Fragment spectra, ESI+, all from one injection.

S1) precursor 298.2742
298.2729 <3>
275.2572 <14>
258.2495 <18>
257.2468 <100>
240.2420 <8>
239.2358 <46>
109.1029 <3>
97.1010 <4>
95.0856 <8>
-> Composition C18H36NO2+; not identified further. RT = 7.7 min.
Assigned peaks: 298.2729 precursor | 257.2468 C16H33O2+ | 239.2358 C16H31O+ | 95.0856 C7H11+

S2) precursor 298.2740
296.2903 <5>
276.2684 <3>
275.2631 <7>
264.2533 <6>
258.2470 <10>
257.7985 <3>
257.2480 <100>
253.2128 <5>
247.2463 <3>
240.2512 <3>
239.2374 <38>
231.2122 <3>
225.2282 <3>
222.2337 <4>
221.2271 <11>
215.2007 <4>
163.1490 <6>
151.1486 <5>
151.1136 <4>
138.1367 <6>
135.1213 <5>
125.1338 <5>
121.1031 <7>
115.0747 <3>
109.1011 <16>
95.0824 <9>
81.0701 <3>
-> Composition C18H36NO2+; not identified further. RT = 7.6 min.
Assigned peaks: 257.2480 C16H33O2+ | 239.2374 C16H31O+ | 221.2271 C16H29+ | 215.2007 C13H27O2+ | 163.1490 C12H19+ | 151.1486 C11H19+ | 109.1011 C8H13+

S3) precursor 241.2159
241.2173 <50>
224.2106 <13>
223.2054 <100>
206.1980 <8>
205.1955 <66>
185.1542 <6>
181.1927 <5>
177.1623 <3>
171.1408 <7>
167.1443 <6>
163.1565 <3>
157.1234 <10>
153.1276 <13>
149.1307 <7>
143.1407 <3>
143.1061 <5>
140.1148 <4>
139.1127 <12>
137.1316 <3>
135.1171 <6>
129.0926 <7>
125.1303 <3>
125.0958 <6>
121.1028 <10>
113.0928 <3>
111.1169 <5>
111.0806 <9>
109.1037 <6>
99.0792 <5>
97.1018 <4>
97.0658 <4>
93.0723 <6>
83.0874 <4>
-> Ion C15H29O2+, likely [M+H]+ of C15H28O2; structure open. RT = 6.9 min.
Assigned peaks: 241.2173 precursor | 223.2054 C15H27O+ | 205.1955 C15H25+ | 185.1542 C11H21O2+ | 157.1234 C9H17O2+ | 153.1276 C10H17O+ | 143.1061 C8H15O2+ | 139.1127 C9H15O+ | 125.0958 C8H13O+ | 111.1169 C8H15+ | 111.0806 C7H11O+ | 99.0792 C6H11O+ | 97.1018 C7H13+

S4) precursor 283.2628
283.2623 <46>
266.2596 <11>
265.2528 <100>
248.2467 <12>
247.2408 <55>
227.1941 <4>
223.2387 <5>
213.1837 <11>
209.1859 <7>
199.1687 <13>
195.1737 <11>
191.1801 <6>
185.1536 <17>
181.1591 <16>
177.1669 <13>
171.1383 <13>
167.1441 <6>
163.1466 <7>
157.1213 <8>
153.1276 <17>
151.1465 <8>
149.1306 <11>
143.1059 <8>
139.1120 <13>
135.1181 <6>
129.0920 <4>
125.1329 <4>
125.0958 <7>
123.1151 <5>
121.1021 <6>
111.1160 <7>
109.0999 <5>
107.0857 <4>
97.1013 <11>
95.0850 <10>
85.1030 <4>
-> Composition C18H35O2+; not identified further. RT = 7.7 min.
Assigned peaks: 283.2623 precursor | 265.2528 C18H33O+ | 247.2408 C18H31+ | 213.1837 C13H25O2+ | 199.1687 C12H23O2+ | 195.1737 C13H23O+ | 185.1536 C11H21O2+ | 181.1591 C12H21O+ | 171.1383 C10H19O2+ | 167.1441 C11H19O+ | 157.1213 C9H17O2+ | 153.1276 C10H17O+ | 151.1465 C11H19+ | 143.1059 C8H15O2+ | 139.1120 C9H15O+ | 129.0920 C7H13O2+ | 125.0958 C8H13O+ | 121.1021 C9H13+ | 111.1160 C8H15+ | 109.0999 C8H13+ | 107.0857 C8H11+ | 97.1013 C7H13+ | 95.0850 C7H11+

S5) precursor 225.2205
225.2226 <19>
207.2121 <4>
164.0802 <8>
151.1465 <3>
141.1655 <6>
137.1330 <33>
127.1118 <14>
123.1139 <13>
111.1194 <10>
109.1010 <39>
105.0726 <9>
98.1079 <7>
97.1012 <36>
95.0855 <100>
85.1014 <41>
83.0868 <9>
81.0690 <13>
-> Composition C15H29O+; not identified further. RT = 7.3 min.
Assigned peaks: 225.2226 precursor | 207.2121 C15H27+ | 137.1330 C10H17+ | 127.1118 C8H15O+ | 109.1010 C8H13+ | 97.1012 C7H13+ | 95.0855 C7H11+ | 85.1014 C6H13+ | 81.0690 C6H9+

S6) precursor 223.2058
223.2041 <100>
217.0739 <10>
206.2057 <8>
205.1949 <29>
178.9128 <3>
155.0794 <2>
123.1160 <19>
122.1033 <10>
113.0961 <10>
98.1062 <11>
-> Composition C15H27O+; not identified further. RT = 6.9 min.
Ranked candidates for C15H26O [M+H]+: 28% Junicedranol, CC1(C)CCCC2(C)C3(C)CCC12CC3O | 8% C=CC1(C)CCC2C(C)(C)CCCC2(C)O1 | 64% none of these
Assigned peaks: 223.2041 precursor | 205.1949 C15H25+ | 123.1160 C9H15+ | 113.0961 C7H13O+

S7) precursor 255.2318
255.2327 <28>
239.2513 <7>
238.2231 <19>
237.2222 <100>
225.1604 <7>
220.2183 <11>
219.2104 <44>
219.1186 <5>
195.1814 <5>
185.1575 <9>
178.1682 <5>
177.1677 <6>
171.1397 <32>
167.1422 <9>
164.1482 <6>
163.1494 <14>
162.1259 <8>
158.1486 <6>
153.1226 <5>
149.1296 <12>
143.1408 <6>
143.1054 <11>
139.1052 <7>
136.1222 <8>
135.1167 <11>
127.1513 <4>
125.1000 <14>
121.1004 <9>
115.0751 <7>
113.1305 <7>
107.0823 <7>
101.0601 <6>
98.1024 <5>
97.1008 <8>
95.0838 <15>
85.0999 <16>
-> Composition C16H31O2+; not identified further. Likely class: Lactones. RT = 7.1 min.
Assigned peaks: 255.2327 precursor | 237.2222 C16H29O+ | 219.2104 C16H27+ | 167.1422 C11H19O+ | 143.1054 C8H15O2+ | 135.1167 C10H15+ | 121.1004 C9H13+ | 115.0751 C6H11O2+ | 101.0601 C5H9O2+ | 97.1008 C7H13+ | 85.0999 C6H13+

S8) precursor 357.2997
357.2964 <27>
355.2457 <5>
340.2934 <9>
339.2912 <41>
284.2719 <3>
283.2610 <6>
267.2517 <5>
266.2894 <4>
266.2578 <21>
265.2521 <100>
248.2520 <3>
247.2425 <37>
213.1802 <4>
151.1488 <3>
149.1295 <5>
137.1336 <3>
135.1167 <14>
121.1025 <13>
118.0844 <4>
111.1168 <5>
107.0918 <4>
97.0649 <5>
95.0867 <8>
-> Level 3: C21H40O4 | [M+H]+ | MG 18:1 or isomer. Belongs to monoacylglycerol. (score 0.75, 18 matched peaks). RT = 7.4 min.
Assigned peaks: 357.2964 precursor | 339.2912 C21H39O3+ | 283.2610 C18H35O2+ | 265.2521 C18H33O+ | 247.2425 C18H31+ | 151.1488 C11H19+ | 137.1336 C10H17+ | 135.1167 C10H15+ | 111.1168 C8H15+ | 97.0649 C6H9O+ | 95.0867 C7H11+

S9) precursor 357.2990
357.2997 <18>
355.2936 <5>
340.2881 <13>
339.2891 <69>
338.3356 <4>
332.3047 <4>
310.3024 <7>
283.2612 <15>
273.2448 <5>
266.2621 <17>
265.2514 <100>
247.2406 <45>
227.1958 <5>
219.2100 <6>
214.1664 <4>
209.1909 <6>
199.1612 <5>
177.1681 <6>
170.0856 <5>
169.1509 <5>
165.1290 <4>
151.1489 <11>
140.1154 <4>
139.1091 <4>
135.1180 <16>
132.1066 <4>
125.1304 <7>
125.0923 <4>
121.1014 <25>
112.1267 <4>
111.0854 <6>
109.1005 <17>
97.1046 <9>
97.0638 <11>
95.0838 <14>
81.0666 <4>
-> Tentative: MG 18:1 (C21H40O4, [M+H]+). Class: monoacylglycerol. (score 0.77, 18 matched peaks). RT = 7.3 min.
Assigned peaks: 357.2997 precursor | 339.2891 C21H39O3+ | 283.2612 C18H35O2+ | 265.2514 C18H33O+ | 247.2406 C18H31+ | 209.1909 C14H25O+ | 151.1489 C11H19+ | 135.1180 C10H15+ | 121.1014 C9H13+ | 109.1005 C8H13+ | 97.0638 C6H9O+

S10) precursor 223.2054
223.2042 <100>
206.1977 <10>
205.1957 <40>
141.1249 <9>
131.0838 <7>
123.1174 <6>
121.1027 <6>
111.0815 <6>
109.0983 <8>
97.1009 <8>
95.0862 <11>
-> Composition C15H27O+; not identified further. RT = 6.9 min.
Assigned peaks: 223.2042 precursor | 205.1957 C15H25+ | 123.1174 C9H15+ | 111.0815 C7H11O+ | 97.1009 C7H13+ | 95.0862 C7H11+

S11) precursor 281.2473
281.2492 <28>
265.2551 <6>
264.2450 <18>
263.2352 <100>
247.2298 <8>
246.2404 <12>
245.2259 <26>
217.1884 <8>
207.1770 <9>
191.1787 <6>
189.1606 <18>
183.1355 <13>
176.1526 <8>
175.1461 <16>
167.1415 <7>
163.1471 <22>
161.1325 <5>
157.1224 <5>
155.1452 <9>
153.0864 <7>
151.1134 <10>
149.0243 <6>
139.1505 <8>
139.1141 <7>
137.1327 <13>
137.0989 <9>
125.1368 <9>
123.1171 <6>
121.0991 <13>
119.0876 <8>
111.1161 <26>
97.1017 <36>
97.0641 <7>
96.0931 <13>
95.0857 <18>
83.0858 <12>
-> Composition C18H33O2+; not identified further. RT = 7.4 min.
Assigned peaks: 281.2492 precursor | 263.2352 C18H31O+ | 245.2259 C18H29+ | 191.1787 C14H23+ | 167.1415 C11H19O+ | 163.1471 C12H19+ | 157.1224 C9H17O2+ | 137.1327 C10H17+ | 123.1171 C9H15+ | 111.1161 C8H15+ | 97.1017 C7H13+ | 97.0641 C6H9O+ | 95.0857 C7H11+ | 83.0858 C6H11+

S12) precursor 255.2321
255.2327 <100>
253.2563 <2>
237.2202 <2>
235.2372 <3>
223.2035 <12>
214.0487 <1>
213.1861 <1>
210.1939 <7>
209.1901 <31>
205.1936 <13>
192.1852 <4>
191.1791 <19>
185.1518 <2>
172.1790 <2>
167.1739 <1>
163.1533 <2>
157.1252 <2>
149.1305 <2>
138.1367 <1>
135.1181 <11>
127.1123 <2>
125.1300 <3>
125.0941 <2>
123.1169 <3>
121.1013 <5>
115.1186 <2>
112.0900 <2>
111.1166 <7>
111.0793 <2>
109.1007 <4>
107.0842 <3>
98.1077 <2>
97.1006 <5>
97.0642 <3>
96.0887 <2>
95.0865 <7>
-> Composition C16H31O2+; not identified further. Likely class: Fatty Acyls. RT = 7.8 min.
Assigned peaks: 255.2327 precursor | 237.2202 C16H29O+ | 223.2035 C15H27O+ | 213.1861 C13H25O2+ | 209.1901 C14H25O+ | 205.1936 C15H25+ | 191.1791 C14H23+ | 185.1518 C11H21O2+ | 127.1123 C8H15O+ | 123.1169 C9H15+ | 121.1013 C9H13+ | 111.1166 C8H15+ | 111.0793 C7H11O+ | 109.1007 C8H13+ | 107.0842 C8H11+ | 97.1006 C7H13+ | 97.0642 C6H9O+ | 95.0865 C7H11+

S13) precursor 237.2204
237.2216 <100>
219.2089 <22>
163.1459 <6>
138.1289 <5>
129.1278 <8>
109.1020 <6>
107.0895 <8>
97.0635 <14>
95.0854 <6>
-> Composition C16H29O+; not identified further. May be an in-source fragment. RT = 6.8 min.
Assigned peaks: 237.2216 precursor | 219.2089 C16H27+ | 129.1278 C8H17O+ | 109.1020 C8H13+ | 97.0635 C6H9O+ | 95.0854 C7H11+

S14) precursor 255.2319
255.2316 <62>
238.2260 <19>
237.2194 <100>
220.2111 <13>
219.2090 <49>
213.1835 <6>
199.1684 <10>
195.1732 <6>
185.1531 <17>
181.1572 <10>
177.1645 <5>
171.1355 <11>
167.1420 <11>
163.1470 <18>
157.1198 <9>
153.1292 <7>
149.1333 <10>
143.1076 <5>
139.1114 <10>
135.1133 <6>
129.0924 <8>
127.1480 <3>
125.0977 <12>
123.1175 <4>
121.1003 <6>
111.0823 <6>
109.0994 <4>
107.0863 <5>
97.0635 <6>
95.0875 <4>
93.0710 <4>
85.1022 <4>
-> Composition C16H31O2+; not identified further. RT = 7.1 min.
Assigned peaks: 255.2316 precursor | 237.2194 C16H29O+ | 219.2090 C16H27+ | 213.1835 C13H25O2+ | 199.1684 C12H23O2+ | 195.1732 C13H23O+ | 185.1531 C11H21O2+ | 181.1572 C12H21O+ | 177.1645 C13H21+ | 167.1420 C11H19O+ | 143.1076 C8H15O2+ | 139.1114 C9H15O+ | 121.1003 C9H13+ | 107.0863 C8H11+ | 97.0635 C6H9O+ | 93.0710 C7H9+ | 85.1022 C6H13+

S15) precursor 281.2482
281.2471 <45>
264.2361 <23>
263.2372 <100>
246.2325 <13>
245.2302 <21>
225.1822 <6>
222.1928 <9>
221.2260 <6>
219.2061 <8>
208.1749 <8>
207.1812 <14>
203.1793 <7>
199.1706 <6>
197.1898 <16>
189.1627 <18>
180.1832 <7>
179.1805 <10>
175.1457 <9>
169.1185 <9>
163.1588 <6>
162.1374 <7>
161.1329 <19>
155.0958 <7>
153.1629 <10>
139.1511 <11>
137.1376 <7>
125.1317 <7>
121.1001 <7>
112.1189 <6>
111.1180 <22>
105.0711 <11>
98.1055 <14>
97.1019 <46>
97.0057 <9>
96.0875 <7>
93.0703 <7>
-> Composition C18H33O2+; not identified further. RT = 7.4 min.
Assigned peaks: 281.2471 precursor | 263.2372 C18H31O+ | 221.2260 C16H29+ | 203.1793 C15H23+ | 197.1898 C13H25O+ | 179.1805 C13H23+ | 153.1629 C11H21+ | 125.1317 C9H17+ | 121.1001 C9H13+ | 97.1019 C7H13+ | 93.0703 C7H9+

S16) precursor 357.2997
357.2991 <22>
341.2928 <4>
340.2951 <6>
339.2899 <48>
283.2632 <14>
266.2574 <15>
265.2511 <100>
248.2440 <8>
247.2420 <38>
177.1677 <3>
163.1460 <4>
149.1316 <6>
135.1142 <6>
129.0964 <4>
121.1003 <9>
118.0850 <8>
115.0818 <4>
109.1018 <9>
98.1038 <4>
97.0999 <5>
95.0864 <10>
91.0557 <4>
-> C21H40O4, [M+H]+: MG 18:1 or an isomer (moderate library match). Belongs to monoacylglycerol. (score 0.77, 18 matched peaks). RT = 7.4 min.
Assigned peaks: 357.2991 precursor | 339.2899 C21H39O3+ | 283.2632 C18H35O2+ | 265.2511 C18H33O+ | 247.2420 C18H31+ | 149.1316 C11H17+ | 121.1003 C9H13+ | 109.1018 C8H13+ | 97.0999 C7H13+ | 95.0864 C7H11+

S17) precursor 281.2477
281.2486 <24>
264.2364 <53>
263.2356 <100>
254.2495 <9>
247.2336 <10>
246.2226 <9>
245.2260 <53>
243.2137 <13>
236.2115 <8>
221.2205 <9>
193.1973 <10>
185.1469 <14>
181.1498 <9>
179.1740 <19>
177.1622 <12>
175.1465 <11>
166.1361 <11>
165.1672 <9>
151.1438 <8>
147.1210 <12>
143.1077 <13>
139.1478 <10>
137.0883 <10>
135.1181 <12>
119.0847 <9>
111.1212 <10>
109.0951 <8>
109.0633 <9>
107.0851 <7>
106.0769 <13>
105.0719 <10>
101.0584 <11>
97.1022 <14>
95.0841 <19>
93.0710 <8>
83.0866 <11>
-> Composition C18H33O2+; not identified further. RT = 7.4 min.
Assigned peaks: 281.2486 precursor | 263.2356 C18H31O+ | 245.2260 C18H29+ | 177.1622 C13H21+ | 143.1077 C8H15O2+ | 139.1478 C10H19+ | 119.0847 C9H11+ | 107.0851 C8H11+ | 101.0584 C5H9O2+ | 97.1022 C7H13+ | 95.0841 C7H11+ | 93.0710 C7H9+ | 83.0866 C6H11+

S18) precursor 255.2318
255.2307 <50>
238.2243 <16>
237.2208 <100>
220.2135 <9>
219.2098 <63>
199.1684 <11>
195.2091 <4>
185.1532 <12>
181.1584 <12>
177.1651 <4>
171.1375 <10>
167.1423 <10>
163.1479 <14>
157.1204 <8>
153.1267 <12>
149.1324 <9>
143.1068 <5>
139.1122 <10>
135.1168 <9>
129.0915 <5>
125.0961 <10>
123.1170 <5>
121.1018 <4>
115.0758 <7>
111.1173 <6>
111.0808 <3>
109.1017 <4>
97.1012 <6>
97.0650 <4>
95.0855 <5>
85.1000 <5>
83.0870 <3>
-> Composition C16H31O2+; not identified further. RT = 7.2 min.
Assigned peaks: 255.2307 precursor | 237.2208 C16H29O+ | 219.2098 C16H27+ | 199.1684 C12H23O2+ | 185.1532 C11H21O2+ | 181.1584 C12H21O+ | 171.1375 C10H19O2+ | 167.1423 C11H19O+ | 153.1267 C10H17O+ | 143.1068 C8H15O2+ | 139.1122 C9H15O+ | 135.1168 C10H15+ | 129.0915 C7H13O2+ | 125.0961 C8H13O+ | 123.1170 C9H15+ | 115.0758 C6H11O2+ | 111.1173 C8H15+ | 109.1017 C8H13+ | 97.1012 C7H13+ | 97.0650 C6H9O+ | 95.0855 C7H11+ | 85.1000 C6H13+

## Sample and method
Source: Homo sapiens
Instrument: maXis
Preparation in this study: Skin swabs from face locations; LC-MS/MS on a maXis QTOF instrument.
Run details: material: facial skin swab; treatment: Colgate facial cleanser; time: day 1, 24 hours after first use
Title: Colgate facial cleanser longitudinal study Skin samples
